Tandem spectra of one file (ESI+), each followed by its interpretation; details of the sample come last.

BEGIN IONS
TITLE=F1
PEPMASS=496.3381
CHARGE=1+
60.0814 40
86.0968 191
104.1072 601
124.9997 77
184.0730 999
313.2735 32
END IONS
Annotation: Lipid: LPC 16:0 (C24H50NO7P, [M+H]+). Retention 2.0 min. Collision energy 35.
Annotated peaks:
  86.0968 C5H12N+
  104.1072 C5H14NO+
  124.9997 C2H6O4P+
  184.0730 C5H15NO4P+

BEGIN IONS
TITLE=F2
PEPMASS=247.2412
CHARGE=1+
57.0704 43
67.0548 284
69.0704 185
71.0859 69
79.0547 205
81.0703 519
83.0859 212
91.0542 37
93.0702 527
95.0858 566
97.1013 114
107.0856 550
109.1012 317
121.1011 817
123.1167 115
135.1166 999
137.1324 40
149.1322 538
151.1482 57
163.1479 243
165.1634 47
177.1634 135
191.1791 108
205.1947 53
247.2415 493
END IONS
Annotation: Composition C18H31+; not identified further. Retention 1.8 min. Collision energy 35.
Annotated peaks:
  57.0704 C4H9+
  67.0548 C5H7+
  69.0704 C5H9+
  71.0859 C5H11+
  79.0547 C6H7+
  81.0703 C6H9+
  83.0859 C6H11+
  93.0702 C7H9+
  95.0858 C7H11+
  97.1013 C7H13+
  107.0856 C8H11+
  109.1012 C8H13+
  121.1011 C9H13+
  123.1167 C9H15+
  135.1166 C10H15+
  137.1324 C10H17+
  149.1322 C11H17+ loss of C7H14
  151.1482 C11H19+ loss of C7H12
  163.1479 C12H19+ loss of C6H12
  165.1634 C12H21+ loss of C6H10
  177.1634 C13H21+ loss of C5H10
  191.1791 C14H23+ loss of C4H8
  205.1947 C15H25+ loss of C3H6
  247.2415 C18H31+ (precursor)

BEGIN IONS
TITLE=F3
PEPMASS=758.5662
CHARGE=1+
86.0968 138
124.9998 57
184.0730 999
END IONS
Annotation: Level 3: PC 34:2 | C42H80NO8P | [M+H]+. Retention 1.7 min. Collision energy 35.
Annotated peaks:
  86.0968 C5H12N+
  124.9998 C2H6O4P+
  184.0730 C5H15NO4P+

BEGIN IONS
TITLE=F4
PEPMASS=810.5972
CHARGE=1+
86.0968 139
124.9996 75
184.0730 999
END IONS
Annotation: Level 3: PC 38:4 | C46H84NO8P | [M+H]+. Only the total of carbons and double bonds is known. Retention 1.7 min. Collision energy 35.
Annotated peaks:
  86.0968 C5H12N+
  124.9996 C2H6O4P+
  184.0730 C5H15NO4P+

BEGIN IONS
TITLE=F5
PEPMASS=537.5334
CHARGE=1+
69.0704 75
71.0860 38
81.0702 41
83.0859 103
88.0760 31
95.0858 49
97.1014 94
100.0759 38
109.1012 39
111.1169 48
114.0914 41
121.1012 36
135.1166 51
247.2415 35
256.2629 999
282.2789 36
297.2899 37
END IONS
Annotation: Composition C34H69N2O2+; not identified further. Likely class: Fatty Acyls. Retention 1.8 min. Collision energy 35.
Annotated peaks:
  69.0704 C5H9+
  81.0702 C6H9+
  83.0859 C6H11+
  95.0858 C7H11+
  97.1014 C7H13+
  111.1169 C8H15+
  114.0914 C6H12NO+
  135.1166 C10H15+
  256.2629 C16H34NO+

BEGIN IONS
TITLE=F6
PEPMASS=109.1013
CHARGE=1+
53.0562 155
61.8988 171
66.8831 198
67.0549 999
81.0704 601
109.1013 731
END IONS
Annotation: Composition C8H13+; not identified further. Retention 1.2 min. Collision energy 35.
Annotated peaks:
  67.0549 C5H7+ loss of C3H6
  81.0704 C6H9+ loss of C2H4
  109.1013 C8H13+ (precursor)

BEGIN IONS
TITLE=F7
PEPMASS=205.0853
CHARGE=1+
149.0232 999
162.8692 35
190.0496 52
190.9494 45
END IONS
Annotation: Composition C12H13O3+; not identified further. Retention 1.1 min. Collision energy 35.
Chance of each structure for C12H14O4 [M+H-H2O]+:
  0.27 Diethyl phthalate, CCOC(=O)c1ccccc1C(=O)OCC
  0.03 Monobutyl phthalate, CCCCOC(=O)c1ccccc1C(=O)O
  0.70 other
Annotated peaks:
  149.0232 C8H5O3+ loss of C4H8

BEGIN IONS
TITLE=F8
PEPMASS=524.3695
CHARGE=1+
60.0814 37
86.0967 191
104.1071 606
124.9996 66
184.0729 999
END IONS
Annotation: LPC 18:0, C26H54NO7P, [M+H]+; lysophosphatidylcholine by its class-specific fragments. The spectrum gives chain length, not branching or attachment site. Retention 1.9 min. Collision energy 35.
Annotated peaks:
  86.0967 C5H12N+
  104.1071 C5H14NO+
  124.9996 C2H6O4P+
  184.0729 C5H15NO4P+

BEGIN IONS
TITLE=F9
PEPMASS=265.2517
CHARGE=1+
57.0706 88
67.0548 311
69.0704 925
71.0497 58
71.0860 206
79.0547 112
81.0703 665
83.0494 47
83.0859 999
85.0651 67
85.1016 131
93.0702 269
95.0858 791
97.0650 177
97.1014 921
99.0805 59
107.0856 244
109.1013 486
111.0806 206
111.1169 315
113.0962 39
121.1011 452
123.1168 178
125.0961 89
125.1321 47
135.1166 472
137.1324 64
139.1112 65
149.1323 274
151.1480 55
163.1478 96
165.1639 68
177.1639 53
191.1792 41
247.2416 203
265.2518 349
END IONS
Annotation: Composition C18H33O+; not identified further. Retention 1.8 min. Collision energy 35.
Annotated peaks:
  57.0706 C4H9+
  67.0548 C5H7+
  69.0704 C5H9+
  71.0497 C4H7O+
  71.0860 C5H11+
  79.0547 C6H7+
  81.0703 C6H9+
  83.0494 C5H7O+
  83.0859 C6H11+
  85.0651 C5H9O+
  85.1016 C6H13+
  93.0702 C7H9+
  95.0858 C7H11+
  97.0650 C6H9O+
  97.1014 C7H13+
  99.0805 C6H11O+
  107.0856 C8H11+
  109.1013 C8H13+
  111.0806 C7H11O+
  111.1169 C8H15+
  121.1011 C9H13+
  123.1168 C9H15+
  125.0961 C8H13O+
  125.1321 C9H17+
  135.1166 C10H15+
  137.1324 C10H17+
  139.1112 C9H15O+
  149.1323 C11H17+
  151.1480 C11H19+
  163.1478 C12H19+
  165.1639 C12H21+
  177.1639 C13H21+ loss of C5H12O
  191.1792 C14H23+ loss of C4H10O
  247.2416 C18H31+ loss of H2O
  265.2518 C18H33O+ (precursor)

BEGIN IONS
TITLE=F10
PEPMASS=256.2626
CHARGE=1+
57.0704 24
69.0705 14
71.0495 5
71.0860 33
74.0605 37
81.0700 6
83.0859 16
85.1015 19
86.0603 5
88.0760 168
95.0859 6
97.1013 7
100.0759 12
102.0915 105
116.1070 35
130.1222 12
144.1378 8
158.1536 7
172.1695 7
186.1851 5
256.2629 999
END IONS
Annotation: Neutral formula C16H33NO ([M+H]+); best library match Palmitamide, SMILES CCCCCCCCCCCCCCCC(N)=O. Chain, branch and double-bond positions are not determined. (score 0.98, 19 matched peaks) Possibly an in-source product of F5. Retention 1.8 min. Collision energy 35.
Annotated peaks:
  57.0704 C4H9+
  69.0705 C5H9+
  71.0495 C4H7O+
  71.0860 C5H11+
  74.0605 C3H8NO+
  81.0700 C6H9+
  83.0859 C6H11+
  85.1015 C6H13+
  86.0603 C4H8NO+
  88.0760 C4H10NO+
  97.1013 C7H13+
  100.0759 C5H10NO+
  102.0915 C5H12NO+
  116.1070 C6H14NO+
  130.1222 C7H16NO+
  144.1378 C8H18NO+
  158.1536 C9H20NO+ loss of C7H14
  172.1695 C10H22NO+ loss of C6H12
  186.1851 C11H24NO+ loss of C5H10
  256.2629 C16H34NO+ (precursor)

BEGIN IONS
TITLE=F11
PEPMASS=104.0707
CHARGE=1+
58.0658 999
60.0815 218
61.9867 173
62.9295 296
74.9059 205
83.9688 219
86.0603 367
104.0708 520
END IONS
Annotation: C4H10NO2+; most likely C4H9NO2 as [M+H]+. No structure assigned. Likely class: Carboxylic acids and derivatives. Retention 1.3 min. Collision energy 35.
Chance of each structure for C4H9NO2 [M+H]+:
  0.22 3-aminoisobutanoic acid, CC(CN)C(=O)O
  0.78 other
Annotated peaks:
  58.0658 C3H8N+ loss of CH2O2
  60.0815 C3H10N+ loss of CO2
  86.0603 C4H8NO+ loss of H2O
  104.0708 C4H10NO2+ (precursor)

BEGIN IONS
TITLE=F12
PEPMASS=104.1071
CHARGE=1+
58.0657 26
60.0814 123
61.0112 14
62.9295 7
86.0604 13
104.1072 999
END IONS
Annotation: Composition C5H14NO+; not identified further. May be an in-source fragment. Retention 1.9 min. Collision energy 35.
Annotated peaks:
  58.0657 C3H8N+ loss of C2H6O
  60.0814 C3H10N+ loss of C2H4O
  104.1072 C5H14NO+ (precursor)

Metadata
Species: Mus musculus
Instrument: Thermo Q Exactive Orbitrap
Preparation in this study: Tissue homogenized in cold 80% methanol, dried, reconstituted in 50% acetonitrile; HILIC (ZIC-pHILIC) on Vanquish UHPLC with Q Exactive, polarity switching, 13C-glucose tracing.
Genotype: Akita (diabetic dam)
Material: placenta
Method: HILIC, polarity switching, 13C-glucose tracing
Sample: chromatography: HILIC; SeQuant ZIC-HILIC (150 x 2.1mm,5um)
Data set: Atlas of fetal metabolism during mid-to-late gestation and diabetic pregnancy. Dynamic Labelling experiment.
